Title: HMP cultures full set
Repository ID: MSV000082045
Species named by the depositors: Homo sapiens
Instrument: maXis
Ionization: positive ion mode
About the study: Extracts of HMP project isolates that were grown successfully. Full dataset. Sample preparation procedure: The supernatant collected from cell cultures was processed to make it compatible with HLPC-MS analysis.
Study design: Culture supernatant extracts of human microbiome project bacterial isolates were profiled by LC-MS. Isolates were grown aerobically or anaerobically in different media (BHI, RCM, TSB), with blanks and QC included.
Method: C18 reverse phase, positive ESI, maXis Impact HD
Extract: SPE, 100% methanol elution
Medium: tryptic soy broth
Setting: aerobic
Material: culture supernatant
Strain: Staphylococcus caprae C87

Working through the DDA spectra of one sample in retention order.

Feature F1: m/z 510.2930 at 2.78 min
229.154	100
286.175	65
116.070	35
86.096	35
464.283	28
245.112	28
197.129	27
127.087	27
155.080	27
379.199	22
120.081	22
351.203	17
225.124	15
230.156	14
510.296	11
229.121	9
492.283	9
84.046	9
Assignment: Ion C24H40N5O7+, likely [M+H]+ of C24H39N5O7; structure open. Likely class: Polypeptides. Confidence 0.92.
Annotated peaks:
86.096 = C5H12N+
116.070 = C5H10NO2+
127.087 = C6H11N2O+
155.080 = C5H9N5O+•
197.129 = C10H17N2O2+
225.124 = C11H17N2O3+
229.121 = C15H17O2+
229.154 = C11H21N2O3+
245.112 = C10H17N2O5+
286.175 = C13H24N3O4+
464.283 = C23H38N5O5+ loss of CH2O2
492.283 = C24H38N5O6+ loss of H2O
510.296 = precursor

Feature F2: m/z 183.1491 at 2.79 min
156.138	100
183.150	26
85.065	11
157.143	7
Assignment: Ion C10H19N2O+, likely [M+H]+ of C10H18N2O; structure open. Confidence 0.98.
Annotated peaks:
85.065 = C5H9O+ loss of C5H10N2
156.138 = C9H18NO+ loss of HCN
183.150 = precursor

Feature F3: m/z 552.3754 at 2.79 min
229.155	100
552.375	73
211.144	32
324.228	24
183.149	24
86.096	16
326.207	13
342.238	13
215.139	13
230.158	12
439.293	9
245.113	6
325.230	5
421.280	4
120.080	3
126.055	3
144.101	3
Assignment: Ion C28H50N5O6+, likely [M+H]+ of C28H49N5O6; structure open. Confidence 0.96.
Annotated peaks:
86.096 = C5H12N+
183.149 = C10H19N2O+
211.144 = C11H19N2O2+
215.139 = C10H19N2O3+
229.155 = C11H21N2O3+
245.113 = C10H17N2O5+
324.228 = C17H30N3O3+
326.207 = C16H28N3O4+
342.238 = C17H32N3O4+
552.375 = precursor
Candidates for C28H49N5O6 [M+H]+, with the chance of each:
CC(C)CC(N)C(=O)N1CCCC1C(=O)NC(CC(C)C)C(=O)N1CCCC1C(=O)NC(CC(C)C)C(=O)O (0.33)
CCC(C)C(N)C(=O)N1CCCC1C(=O)NC(C(=O)N1CCCC1C(=O)NC(C(=O)O)C(C)CC)C(C)CC (in silico) (0.10)
not listed (0.57)
